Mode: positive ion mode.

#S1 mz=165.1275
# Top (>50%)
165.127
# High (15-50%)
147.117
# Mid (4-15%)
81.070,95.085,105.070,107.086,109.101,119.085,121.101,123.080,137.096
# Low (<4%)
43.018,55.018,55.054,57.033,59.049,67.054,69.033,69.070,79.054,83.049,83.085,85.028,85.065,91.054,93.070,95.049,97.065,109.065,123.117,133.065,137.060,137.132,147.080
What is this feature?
Fragments: 147.117 C11H15+, 121.101 C9H13+, 119.085 C9H11+, 105.070 C8H9+. Ion formula C11H17O+; adduct and structure open. Likely class: Organooxygen compounds. (p = 1.00). Retention 466 s.

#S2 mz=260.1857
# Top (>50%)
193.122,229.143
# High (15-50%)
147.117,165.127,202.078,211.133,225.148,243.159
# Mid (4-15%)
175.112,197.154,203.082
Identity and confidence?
Peaks explained: 229.143 C12H21O4+, 193.122 C12H17O2+. C13H26NO4+; most likely C13H22O4 as [M+NH4]+. No structure assigned. (p = 0.99). Retention 466 s.

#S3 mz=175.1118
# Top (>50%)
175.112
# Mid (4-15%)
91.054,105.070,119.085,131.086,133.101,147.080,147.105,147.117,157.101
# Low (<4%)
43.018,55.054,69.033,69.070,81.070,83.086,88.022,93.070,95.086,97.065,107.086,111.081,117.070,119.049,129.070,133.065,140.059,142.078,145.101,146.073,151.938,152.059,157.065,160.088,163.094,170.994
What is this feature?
Peaks explained: 147.117 C11H15+, 147.080 C10H11O+, 133.101 C10H13+, 119.085 C9H11+. Ion formula C12H15O+; adduct and structure open. (p = 1.00). Retention 467 s.

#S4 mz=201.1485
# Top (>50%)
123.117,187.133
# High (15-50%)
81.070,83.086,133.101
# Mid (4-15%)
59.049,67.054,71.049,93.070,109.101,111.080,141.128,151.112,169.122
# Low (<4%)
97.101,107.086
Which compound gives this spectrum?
Fragment formulas: 187.133 C10H19O3+, 169.122 C10H17O2+, 133.101 C10H13+, 123.117 C9H15+, 83.086 C6H11+, 81.070 C6H9+. Ion formula C11H21O3+; adduct and structure open. (p = 1.00). Retention 470 s.

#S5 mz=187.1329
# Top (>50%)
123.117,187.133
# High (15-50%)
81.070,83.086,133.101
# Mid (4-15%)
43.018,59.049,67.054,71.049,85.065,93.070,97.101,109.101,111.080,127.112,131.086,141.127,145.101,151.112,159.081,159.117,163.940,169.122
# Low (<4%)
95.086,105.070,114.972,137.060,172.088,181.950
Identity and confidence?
Fragment formulas: 123.117 C9H15+, 81.070 C6H9+. Ion formula C10H19O3+; adduct and structure open. (p = 1.00) Co-elutes with S4, which gives this ion as a fragment: possibly formed in the source. Retention 470 s.

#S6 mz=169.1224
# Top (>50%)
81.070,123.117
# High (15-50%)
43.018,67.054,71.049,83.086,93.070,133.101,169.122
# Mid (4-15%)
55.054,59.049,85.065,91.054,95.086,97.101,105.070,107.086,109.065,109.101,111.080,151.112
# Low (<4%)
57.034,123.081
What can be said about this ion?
Main product ions: 123.117 C9H15+, 83.086 C6H11+, 81.070 C6H9+. Ion formula C10H17O2+; adduct and structure open. (p = 1.00). Retention 470 s.

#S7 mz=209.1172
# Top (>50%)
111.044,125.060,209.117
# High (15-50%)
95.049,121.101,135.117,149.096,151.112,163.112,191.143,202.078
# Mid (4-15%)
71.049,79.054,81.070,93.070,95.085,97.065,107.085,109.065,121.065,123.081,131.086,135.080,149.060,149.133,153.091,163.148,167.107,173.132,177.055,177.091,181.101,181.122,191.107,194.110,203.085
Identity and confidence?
Fragment formulas: 163.112 C11H15O+, 125.060 C7H9O2+, 111.044 C6H7O2+. Ion formula C12H17O3+; adduct and structure open. (p = 1.00). Retention 470 s.

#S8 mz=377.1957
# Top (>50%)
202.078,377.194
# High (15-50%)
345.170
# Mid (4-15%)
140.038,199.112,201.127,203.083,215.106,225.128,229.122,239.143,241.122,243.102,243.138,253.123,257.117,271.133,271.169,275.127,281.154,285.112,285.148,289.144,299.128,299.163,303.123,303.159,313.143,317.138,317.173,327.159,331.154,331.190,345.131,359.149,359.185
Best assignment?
Peaks explained: 345.170 C20H25O5+, 317.138 C18H21O5+. C21H29O6+; most likely C21H28O6 as [M+H]+. No structure assigned. (p = 0.83). Retention 472 s.

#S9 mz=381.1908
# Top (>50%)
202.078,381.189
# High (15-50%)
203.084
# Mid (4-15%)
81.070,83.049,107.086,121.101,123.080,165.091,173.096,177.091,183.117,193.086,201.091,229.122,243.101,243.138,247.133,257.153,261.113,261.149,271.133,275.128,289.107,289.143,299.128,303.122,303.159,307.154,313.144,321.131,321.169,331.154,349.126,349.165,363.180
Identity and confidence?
Peaks explained: 349.165 C19H25O6+, 307.154 C17H23O5+, 303.159 C18H23O4+. C20H29O7+; most likely C20H28O7 as [M+H]+. No structure assigned. (p = 0.79). Retention 473 s.

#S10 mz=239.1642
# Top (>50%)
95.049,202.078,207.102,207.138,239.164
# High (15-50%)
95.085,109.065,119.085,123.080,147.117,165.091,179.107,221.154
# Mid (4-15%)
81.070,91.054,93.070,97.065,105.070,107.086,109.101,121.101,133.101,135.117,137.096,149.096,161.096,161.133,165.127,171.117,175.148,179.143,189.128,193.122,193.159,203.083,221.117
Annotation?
Assigned ions: 207.138 C13H19O2+, 179.107 C11H15O2+, 95.049 C6H7O+. Ion formula C14H23O3+; adduct and structure open. (p = 1.00). Retention 475 s.

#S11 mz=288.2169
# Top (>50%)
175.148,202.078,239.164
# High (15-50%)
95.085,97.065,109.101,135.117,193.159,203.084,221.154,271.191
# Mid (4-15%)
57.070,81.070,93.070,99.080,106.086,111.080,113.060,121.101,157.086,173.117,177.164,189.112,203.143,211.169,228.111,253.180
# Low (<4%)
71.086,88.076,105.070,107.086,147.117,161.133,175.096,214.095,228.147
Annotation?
Fragment formulas: 239.164 C14H23O3+, 221.154 C14H21O2+, 193.159 C13H21O+, 175.148 C13H19+. C15H30NO4+; most likely C15H26O4 as [M+NH4]+. No structure assigned. (p = 0.99). Retention 478 s.

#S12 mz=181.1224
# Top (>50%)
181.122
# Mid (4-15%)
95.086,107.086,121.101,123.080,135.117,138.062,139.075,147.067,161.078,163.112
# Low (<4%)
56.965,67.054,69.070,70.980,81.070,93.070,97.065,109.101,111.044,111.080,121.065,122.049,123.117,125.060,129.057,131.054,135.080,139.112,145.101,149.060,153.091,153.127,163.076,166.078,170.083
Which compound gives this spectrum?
Assigned ions: 163.112 C11H15O+, 135.117 C10H15+. Ion formula C11H17O2+; adduct and structure open. (p = 1.00). Retention 480 s.

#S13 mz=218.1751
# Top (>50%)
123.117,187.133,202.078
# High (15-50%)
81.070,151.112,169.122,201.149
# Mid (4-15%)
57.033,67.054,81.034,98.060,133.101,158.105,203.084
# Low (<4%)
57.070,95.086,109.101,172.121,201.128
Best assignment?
Fragment formulas: 201.149 C11H21O3+, 187.133 C10H19O3+, 123.117 C9H15+. C11H24NO3+; most likely C11H20O3 as [M+NH4]+. No structure assigned. (p = 0.94). Retention 481 s.

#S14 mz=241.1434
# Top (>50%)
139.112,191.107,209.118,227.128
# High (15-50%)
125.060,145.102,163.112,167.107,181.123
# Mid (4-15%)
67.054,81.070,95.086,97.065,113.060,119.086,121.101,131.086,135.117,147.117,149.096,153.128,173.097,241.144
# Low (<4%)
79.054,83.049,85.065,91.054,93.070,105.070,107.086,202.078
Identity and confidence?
Fragments: 227.128 C12H19O4+, 209.118 C12H17O3+, 139.112 C9H15O+. Ion formula C13H21O4+; adduct and structure open. (p = 1.00). Retention 483 s.

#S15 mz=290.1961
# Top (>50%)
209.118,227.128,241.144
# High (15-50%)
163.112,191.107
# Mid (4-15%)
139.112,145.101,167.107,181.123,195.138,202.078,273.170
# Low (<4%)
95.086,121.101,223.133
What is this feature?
Fragments: 241.144 C13H21O4+, 227.128 C12H19O4+. Ion formula C14H28NO5+; adduct and structure open. (p = 1.00). Retention 483 s.

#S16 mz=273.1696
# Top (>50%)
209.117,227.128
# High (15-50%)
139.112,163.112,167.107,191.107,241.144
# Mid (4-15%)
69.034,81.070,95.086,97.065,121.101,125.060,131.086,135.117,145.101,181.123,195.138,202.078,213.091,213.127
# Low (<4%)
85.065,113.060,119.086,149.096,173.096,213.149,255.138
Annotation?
Main product ions: 227.128 C12H19O4+, 209.117 C12H17O3+, 191.107 C12H15O2+, 163.112 C11H15O+. C14H25O5+; most likely C14H24O5 as [M+H]+. No structure assigned. (p = 0.99). Retention 483 s.

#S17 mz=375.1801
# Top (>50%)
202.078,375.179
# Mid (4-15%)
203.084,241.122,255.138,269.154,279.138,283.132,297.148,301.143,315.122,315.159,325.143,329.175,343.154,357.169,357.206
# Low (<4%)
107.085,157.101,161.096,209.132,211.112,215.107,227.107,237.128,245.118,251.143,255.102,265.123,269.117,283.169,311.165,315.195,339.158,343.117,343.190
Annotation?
Fragments: 357.169 C21H25O5+, 343.154 C20H23O5+, 315.159 C19H23O4+. C21H27O6+; most likely C21H26O6 as [M+H]+. No structure assigned. (p = 0.83). Retention 485 s.

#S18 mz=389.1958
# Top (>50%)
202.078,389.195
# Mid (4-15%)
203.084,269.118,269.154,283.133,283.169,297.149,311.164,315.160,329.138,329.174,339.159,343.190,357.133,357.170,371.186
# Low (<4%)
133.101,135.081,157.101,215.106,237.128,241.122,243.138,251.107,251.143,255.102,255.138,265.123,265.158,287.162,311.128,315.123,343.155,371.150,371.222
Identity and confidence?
Fragments: 371.186 C22H27O5+, 357.170 C21H25O5+, 343.190 C21H27O4+, 329.174 C20H25O4+, 329.138 C19H21O5+, 311.164 C20H23O3+. Best ion formula, uncertain: C22H29O6+. (p = 0.86). Retention 485 s.

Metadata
Listed for the study as a whole: Synechococcus, environmental samples
Acquired on: Orbitrap Exploris 480
Method: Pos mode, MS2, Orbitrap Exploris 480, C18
Material: DOM extract with medium algal extract (15 ug)
Title: DOM Interlab Ring Trial LCMS - Lab 26
Repository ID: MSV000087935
